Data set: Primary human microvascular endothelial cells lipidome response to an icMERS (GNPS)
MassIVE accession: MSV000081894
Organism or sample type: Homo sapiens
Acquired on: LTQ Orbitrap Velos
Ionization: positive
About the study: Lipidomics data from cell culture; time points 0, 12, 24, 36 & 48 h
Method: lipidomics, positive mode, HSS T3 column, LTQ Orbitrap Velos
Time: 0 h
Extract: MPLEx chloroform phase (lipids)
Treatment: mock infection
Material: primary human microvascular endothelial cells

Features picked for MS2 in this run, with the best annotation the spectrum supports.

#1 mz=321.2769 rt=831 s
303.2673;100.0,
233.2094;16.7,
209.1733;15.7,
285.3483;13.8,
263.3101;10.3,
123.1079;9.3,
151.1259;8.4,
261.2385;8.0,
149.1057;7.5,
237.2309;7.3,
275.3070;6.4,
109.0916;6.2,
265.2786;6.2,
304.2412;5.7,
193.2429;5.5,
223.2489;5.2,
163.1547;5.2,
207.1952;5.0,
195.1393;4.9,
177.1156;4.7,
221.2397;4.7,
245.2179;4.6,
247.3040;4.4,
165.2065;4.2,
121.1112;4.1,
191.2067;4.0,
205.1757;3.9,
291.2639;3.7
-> Ion formula C21H37O2+; adduct and structure open. Confidence 0.93.

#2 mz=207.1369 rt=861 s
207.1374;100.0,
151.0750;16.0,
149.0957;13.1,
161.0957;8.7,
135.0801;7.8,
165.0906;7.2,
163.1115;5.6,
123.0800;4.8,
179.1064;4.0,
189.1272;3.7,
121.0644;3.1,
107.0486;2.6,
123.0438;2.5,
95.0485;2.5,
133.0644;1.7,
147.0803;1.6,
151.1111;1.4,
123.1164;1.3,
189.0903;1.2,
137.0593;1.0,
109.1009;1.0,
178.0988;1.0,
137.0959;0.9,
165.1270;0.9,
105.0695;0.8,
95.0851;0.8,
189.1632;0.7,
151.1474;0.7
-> Assigned ions: 165.0906 C10H13O2+, 163.1115 C11H15O+, 161.0957 C11H13O+, 151.0750 C9H11O2+, 149.0957 C10H13O+, 135.0801 C9H11O+. Ion C13H19O2+, likely [M+H]+ of C13H18O2; structure open. Confidence 0.79.

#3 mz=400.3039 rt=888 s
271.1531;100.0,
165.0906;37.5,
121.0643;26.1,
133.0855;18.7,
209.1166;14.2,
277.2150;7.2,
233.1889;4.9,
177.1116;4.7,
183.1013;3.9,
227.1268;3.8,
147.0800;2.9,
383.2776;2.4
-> Assigned ions: 271.1531 C14H23O5+, 209.1166 C12H17O3+, 165.0906 C10H13O2+, 121.0643 C8H9O+. Ion formula C22H42NO5+; adduct and structure open. Confidence 1.00.

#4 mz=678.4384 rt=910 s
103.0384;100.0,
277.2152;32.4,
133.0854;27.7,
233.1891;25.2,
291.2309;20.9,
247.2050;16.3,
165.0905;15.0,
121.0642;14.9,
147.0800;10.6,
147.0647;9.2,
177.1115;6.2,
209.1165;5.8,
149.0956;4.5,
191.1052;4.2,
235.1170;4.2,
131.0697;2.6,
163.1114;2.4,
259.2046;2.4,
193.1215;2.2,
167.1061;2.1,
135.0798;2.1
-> Ion C34H64NO12+, likely [M+NH4]+ of C34H60O12; structure open. Confidence 0.99.
Ranked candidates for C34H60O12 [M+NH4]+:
- CC(C)(C)CC(C)(C)c1ccc(OCCOCCOCCOCCOCCOCCOCCOCCOCCOCC(=O)O)cc1 (in silico) (0.14)
- CCCCCCCCc1ccc(OCCOCCOCCOCCOCCOCCOCCOCCOCCOCC(=O)O)cc1 (0.14)
- not listed (0.72)

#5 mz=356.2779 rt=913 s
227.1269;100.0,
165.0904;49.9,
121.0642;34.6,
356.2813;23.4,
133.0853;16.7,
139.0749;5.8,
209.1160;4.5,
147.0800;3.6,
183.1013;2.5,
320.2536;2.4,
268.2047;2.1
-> Peaks explained: 227.1269 C12H19O4+, 165.0904 C10H13O2+. Ion formula C20H38NO4+; adduct and structure open. Confidence 1.00.

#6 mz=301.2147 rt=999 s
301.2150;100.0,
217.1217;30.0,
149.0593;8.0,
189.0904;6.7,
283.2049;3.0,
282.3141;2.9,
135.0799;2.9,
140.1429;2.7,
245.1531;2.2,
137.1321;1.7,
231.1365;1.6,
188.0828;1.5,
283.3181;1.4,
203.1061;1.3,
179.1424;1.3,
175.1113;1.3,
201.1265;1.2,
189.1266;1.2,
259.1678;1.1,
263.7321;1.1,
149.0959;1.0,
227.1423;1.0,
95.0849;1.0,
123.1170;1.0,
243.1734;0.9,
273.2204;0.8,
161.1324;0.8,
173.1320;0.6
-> Peaks explained: 283.2049 C20H27O+, 245.1531 C16H21O2+, 217.1217 C14H17O2+, 189.0904 C12H13O2+, 149.0593 C9H9O2+, 135.0799 C9H11O+. Ion formula C20H29O2+; adduct and structure open. Confidence 1.00.

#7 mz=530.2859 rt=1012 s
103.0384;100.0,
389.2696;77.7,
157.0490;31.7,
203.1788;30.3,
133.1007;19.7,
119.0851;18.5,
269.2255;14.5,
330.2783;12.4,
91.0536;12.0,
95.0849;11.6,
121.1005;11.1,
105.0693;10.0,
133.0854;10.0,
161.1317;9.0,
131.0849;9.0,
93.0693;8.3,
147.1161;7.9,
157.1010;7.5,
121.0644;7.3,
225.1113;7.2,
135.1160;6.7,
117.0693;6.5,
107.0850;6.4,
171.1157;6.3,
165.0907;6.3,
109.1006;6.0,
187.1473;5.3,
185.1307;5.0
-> Main product ions: 203.1788 C15H23+, 157.0490 C7H9O4+, 133.1007 C10H13+, 103.0384 C4H7O3+. Ion C26H45NO8P+, likely [M+H]+ of C26H44NO8P; structure open. Likely class: Glycerophospholipids. Confidence 0.98.
Ranked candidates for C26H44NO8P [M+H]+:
- CCCCCC=CCC=CCC=CCC=CCCCC(=O)OCC(COP(=O)(O)OCCN)OC=O (in silico) (0.07)
- CCCCCC=CCC=CCC=CCC=CCCCC(=O)OC(COC=O)COP(=O)(O)OCCN (in silico) (0.06)
- not listed (0.87)

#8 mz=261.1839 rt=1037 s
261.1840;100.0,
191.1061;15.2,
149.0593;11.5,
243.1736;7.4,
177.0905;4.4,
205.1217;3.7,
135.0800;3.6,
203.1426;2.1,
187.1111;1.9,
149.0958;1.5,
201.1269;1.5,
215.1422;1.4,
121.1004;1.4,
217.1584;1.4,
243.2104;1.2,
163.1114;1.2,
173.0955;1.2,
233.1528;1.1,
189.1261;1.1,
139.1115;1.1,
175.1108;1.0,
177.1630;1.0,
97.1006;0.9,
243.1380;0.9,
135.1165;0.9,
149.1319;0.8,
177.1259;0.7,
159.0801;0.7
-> Ion C17H25O2+, likely [M+H]+ of C17H24O2; structure open. Confidence 0.85.
